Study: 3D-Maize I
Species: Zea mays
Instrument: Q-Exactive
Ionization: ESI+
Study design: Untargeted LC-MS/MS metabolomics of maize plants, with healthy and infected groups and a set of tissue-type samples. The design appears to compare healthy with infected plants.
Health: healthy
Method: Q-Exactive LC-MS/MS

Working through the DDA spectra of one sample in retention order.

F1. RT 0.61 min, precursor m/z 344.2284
81.8858:4 87.0452:8[C4H7O2+] 89.0603:100[C4H9O2+ (*CCOCCO)] 97.0303:4 133.0861:71[C6H13O3+ (*CCOCCOCCO)] 136.0408:17 164.0342:71 177.1143:21 182.0469:7 283.1807:6 327.2020:32[C14H31O8+ loss of NH3]
ID: heptaethylene glycol, OCCOCCOCCOCCOCCOCCOCCO; C14H30O8, [M+NH4]+. No standard was run. Likely class: Organooxygen compounds. Confidence 0.92.
Candidates for C14H30O8 [M+NH4]+, with the chance of each: heptaethylene glycol, OCCOCCOCCOCCOCCOCCOCCO (0.92); something else (0.08)

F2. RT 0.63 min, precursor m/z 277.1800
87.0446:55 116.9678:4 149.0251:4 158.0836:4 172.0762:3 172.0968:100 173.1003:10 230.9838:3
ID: Not annotated.

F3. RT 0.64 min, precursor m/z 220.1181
85.0655:7[C5H9O+] 90.0555:100[C3H8NO2+] 90.9779:2 91.0597:4 98.0252:6 103.0759:9[C5H11O2+ (*C(O)C(C)(C)CO)] 116.0346:19[C4H6NO3+ (*C(=O)NCCC(=O)O)] 119.0509:5 124.0759:14[C7H10NO+ loss of C2H8O4] 130.0877:2 142.0883:7 163.0410:5 174.1144:4 175.0893:5 178.1248:2 184.0970:28[C9H14NO3+ loss of 2 H2O] 185.1019:4 196.9340:3 202.1074:41[C9H16NO4+ loss of H2O] 203.1141:6 220.1214:40
ID: Putatively pantothenic acid (C9H17NO5, [M+H]+): CC(C)(CO)C(O)C(=O)NCCC(=O)O Stereochemistry is not determined.

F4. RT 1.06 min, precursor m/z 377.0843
135.0460:3 140.0486:4 145.0301:3 155.0725:4 163.0390:46[C9H7O3+] 164.0445:4 179.0335:4[C9H7O4+] 185.0210:25[C9H6NaO3+] 186.0269:4 197.0421:16[C7H10NaO5+] 199.0603:8 215.0525:61[C7H12NaO6+] 216.0560:5 359.0745:10[C16H16NaO8+ loss of H2O] 360.0827:4 377.0841:100[C16H18NaO9+ (precursor)]
ID: Putatively Chlorogenic Acid (C16H18O9, [M+Na]+): O=C(C=Cc1ccc(O)c(O)c1)OC1CC(O)(C(=O)O)CC(O)C1O The spectrum does not separate it from Cryptochlorogenic acid (O=C(C=Cc1ccc(O)c(O)c1)OC1C(O)CC(O)(C(=O)O)CC1O).

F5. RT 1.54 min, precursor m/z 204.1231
86.0614:11 87.0446:87[C4H7O2+] 88.0490:3 88.0768:7[C4H10NO+] 101.0602:100[C5H9O2+] 102.0644:4 128.9524:3 130.0864:43[C6H12NO2+ loss of C3H6O2] 139.9837:4 141.0915:2 144.1040:33 146.9625:2 147.0820:3 158.0835:47 159.0873:3 163.0404:3 163.9423:8 181.9531:3 204.1262:19
ID: The ion is C9H18NO4+. Likely class: Carboxylic acids and derivatives. Confidence 0.99.

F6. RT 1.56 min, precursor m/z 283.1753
89.0603:100[C4H9O2+ (*CCOCCO)] 90.0644:5 107.0716:3 133.0860:52[C6H13O3+ (*CCOCCOCCO)] 134.0904:3 177.1121:12[C8H17O4+ (*CCOCCOCCOCCO)] 239.1522:5
ID: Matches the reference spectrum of Hexaethylene glycol. Formula C12H26O7, ion [M+H]+, structure OCCOCCOCCOCCOCCOCCO.

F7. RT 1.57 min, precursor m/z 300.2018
89.0602:100[C4H9O2+ (*CCOCCO)] 90.0637:5 107.0717:3 133.0860:62[C6H13O3+ (*CCOCCOCCO)] 134.0895:5 177.1122:19 195.1257:5 239.1526:3 283.1469:2 283.1750:52[C12H27O7+ loss of NH3] 284.1784:9
ID: Hexaethylene glycol, OCCOCCOCCOCCOCCOCCO; C12H26O7, [M+NH4]+. No standard was run. Likely class: Organooxygen compounds. Confidence 0.94.
Candidates for C12H26O7 [M+NH4]+, with the chance of each: Hexaethylene glycol, OCCOCCOCCOCCOCCOCCO (0.94); something else (0.06)

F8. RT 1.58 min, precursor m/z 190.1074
86.0615:2 87.0446:100[C4H7O2+] 88.0489:5 88.0762:4 101.0612:2 105.9633:7 116.9665:9 130.0864:57[C6H12NO2+ loss of C2H4O2] 131.0903:3 133.0665:2 139.9821:14 148.0970:2 167.9795:20 173.0813:3 190.1075:11[C8H16NO4+ (precursor)]
ID: The ion is C8H16NO4+. Confidence 1.00.

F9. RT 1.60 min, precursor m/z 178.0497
95.0496:8[C6H7O+ loss of C3HNO2] 117.0338:4 119.0495:3 122.0603:10[C7H8NO+ loss of C2O2] 135.0316:10 141.0545:3 145.0285:12 146.0316:3 150.0551:100[C8H8NO2+ loss of CO] 151.0586:11 172.9525:2 178.0497:33[C9H8NO3+ (precursor)]
ID: The ion is C9H8NO3+. Confidence 1.00.

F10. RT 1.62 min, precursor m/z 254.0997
77.0184:2 85.0293:3 86.0617:4 87.0446:66[C4H7O2+] 88.0485:3 101.0601:33[C5H9O2+] 103.0763:2 116.9867:2 128.0549:2 158.0827:5 166.0522:4 169.0367:4 172.0968:100[C8H14NO3+ loss of C2H3NaO2] 173.1027:9 177.0564:3 186.1153:46 194.0471:3 194.0803:4 208.0616:5 213.9260:11 232.9275:3 250.9417:2
ID: Likely formula C10H17NO5 ([M+Na]+, ion C10H17NNaO5+). This ion alone may not settle the call. Confidence 0.91.

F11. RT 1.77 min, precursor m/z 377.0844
137.0608:1 163.0411:4 166.0500:3 167.0552:1 178.0500:3 179.0339:2[C9H7O4+] 179.0534:3 185.0211:4[C9H6NaO3+] 194.0480:1 195.0502:1 196.0504:1 197.0449:4[C9H9O5+] 215.0526:11[C7H12NaO6+] 216.0592:1 231.0152:1 270.9806:1 331.0818:1 359.0748:5[C16H16NaO8+ loss of H2O] 360.0826:1 377.0841:100[C16H18NaO9+ (precursor)]
ID: Level 3: C16H18O9 | [M+Na]+ | Chlorogenic Acid or isomer | O=C(C=Cc1ccc(O)c(O)c1)OC1CC(O)(C(=O)O)CC(O)C1O

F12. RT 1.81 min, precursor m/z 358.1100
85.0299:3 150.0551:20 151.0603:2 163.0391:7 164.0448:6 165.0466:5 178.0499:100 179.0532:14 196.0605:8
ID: No confident match or formula.

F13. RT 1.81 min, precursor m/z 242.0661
110.0366:6 123.0442:7[C7H7O2+] 125.0598:8[C7H9O2+] 136.0394:6[C7H6NO2+] 137.0472:29[C7H7NO2+•] 153.0419:7 153.0545:15[C8H9O3+ loss of C2H3NO3] 164.0341:5[C8H6NO3+ loss of C2H6O3] 165.0423:4 166.0135:9[C7H4NO4+ loss of C3H8O2] 166.0500:7[C8H8NO3+ loss of C2H4O3] 168.0656:4[C8H10NO3+ loss of C2H2O3] 179.0577:13[C9H9NO3+•] 180.0290:4[C8H6NO4+ loss of C2H6O2] 181.0369:33[C8H7NO4+•] 182.0402:3 194.0083:3 196.0605:78[C9H10NO4+ loss of CH2O2] 197.0639:10 209.0317:13[C9H7NO5+•] 224.0553:100[C10H10NO5+ loss of H2O] 225.0589:16
ID: The ion is C10H12NO6+. Confidence 1.00.

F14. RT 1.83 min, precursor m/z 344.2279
87.0446:3 89.0602:100[C4H9O2+ (*CCOCCO)] 90.0635:5 107.0706:3 133.0860:74[C6H13O3+ (*CCOCCOCCO)] 134.0893:6 177.1121:19[C8H17O4+ (*CCOCCOCCOCCO)] 221.1379:3 239.1481:3 283.1747:3 327.2010:39[C14H31O8+ loss of NH3] 328.2046:7
ID: heptaethylene glycol, OCCOCCOCCOCCOCCOCCOCCO; C14H30O8, [M+NH4]+. No standard was run. Confidence 0.96.
Candidates for C14H30O8 [M+NH4]+, with the chance of each: heptaethylene glycol, OCCOCCOCCOCCOCCOCCOCCO (0.96); something else (0.04)

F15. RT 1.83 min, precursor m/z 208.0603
98.9769:8 107.0858:9 116.9876:8 121.0665:8 131.0874:18 137.0473:32[C7H7NO2+•] 149.0597:14[C9H9O2+ loss of CHNO2] 149.0981:18 150.0570:14 163.0284:15 163.1141:7 165.0420:29[C8H7NO3+•] 166.0500:16[C8H8NO3+ loss of C2H2O] 168.0313:11 177.0090:7 178.0499:79[C9H8NO3+ loss of CH2O] 179.0557:8 180.0655:100[C9H10NO3+ loss of CO] 181.0694:13 183.0525:19[C8H9NO4+•] 193.0370:40[C9H7NO4+•] 208.0603:55[C10H10NO4+ (precursor)]
ID: The ion is C10H10NO4+. May be an in-source fragment. Confidence 1.00.

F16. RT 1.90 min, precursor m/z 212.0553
95.0496:18[C6H7O+] 110.0603:32[C6H8NO+] 111.0636:2 122.0602:11[C7H8NO+ loss of C2H2O4] 123.0442:13[C7H7O2+ loss of C2H3NO3] 138.0549:13[C7H8NO2+ loss of C2H2O3] 141.0545:2 149.0472:5 151.0264:7 166.0499:100[C8H8NO3+ loss of CH2O2] 167.0533:11 194.0448:73[C9H8NO4+ loss of H2O] 195.0483:10
ID: The ion is C9H10NO5+. Confidence 1.00.

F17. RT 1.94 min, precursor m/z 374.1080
85.0290:4[C4H5O2+] 95.0496:5[C6H7O+] 110.0604:10[C6H8NO+] 122.0602:4[C7H8NO+] 123.0443:6 138.0550:7[C7H8NO2+] 150.0550:6 166.0499:100[C8H8NO3+] 167.0533:10 178.0499:57[C9H8NO3+] 179.0534:3 194.0448:98[C9H8NO4+] 195.0484:12 196.0609:11[C9H10NO4+] 212.0552:10[C9H10NO5+]
ID: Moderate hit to DIMBOA + O-Hex, COc1ccc2c(c1)OC(OC1OC(CO)C(O)C(O)C1O)C(=O)N2O; C15H19NO10 as [M+H]+. The formula is firmer than the structure.

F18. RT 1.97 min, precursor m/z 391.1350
85.0290:8[C4H5O2+] 95.0496:3 97.0289:3 110.0603:5[C6H8NO+] 122.0601:3 123.0443:5[C7H7O2+] 138.0550:5[C7H8NO2+] 149.0234:38[C8H5O3+] 150.0268:4 154.0495:2 166.0499:100[C8H8NO3+] 167.0339:4[C8H7O4+] 167.0532:10 194.0448:98[C9H8NO4+] 195.0482:12 212.0553:25[C9H10NO5+] 213.0585:3
ID: [M+NH4]+ of C15H19NO10: DIMBOA + O-Hex, COc1ccc2c(c1)OC(OC1OC(CO)C(O)C(O)C1O)C(=O)N2O, or an isomer much like it. Confidence 0.90.
Candidates for C15H19NO10 [M+NH4]+, with the chance of each: DIMBOA + O-Hex, COc1ccc2c(c1)OC(OC1OC(CO)C(O)C(O)C1O)C(=O)N2O (0.90); something else (0.10)

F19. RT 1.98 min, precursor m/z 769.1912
185.0421:100[C6H10NaO5+] 186.0483:7 203.0555:16[C8H11O6+] 216.0300:6[C11H6NO4+] 231.0476:68 232.0528:6 248.0557:3 294.0329:10 296.0663:9 312.0431:3 380.0950:56[C15H19NNaO9+] 381.0984:17 382.1062:3 396.0907:97[C15H19NNaO10+] 397.0946:22 410.1048:22[C25H16NO5+] 411.1147:22 411.2031:25[C21H31O8+] 412.1169:6 412.2074:12 447.0727:6 465.0817:6
ID: The ion is C30H38N2NaO20+. Confidence 0.97.

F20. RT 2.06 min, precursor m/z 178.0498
95.0496:8[C6H7O+ loss of C3HNO2] 117.0335:2 122.0602:11[C7H8NO+ loss of C2O2] 135.0316:9 141.0546:3 145.0284:7 150.0550:100[C8H8NO2+ loss of CO] 151.0585:11 178.0497:34[C9H8NO3+ (precursor)]
ID: The ion is C9H8NO3+. Confidence 1.00.
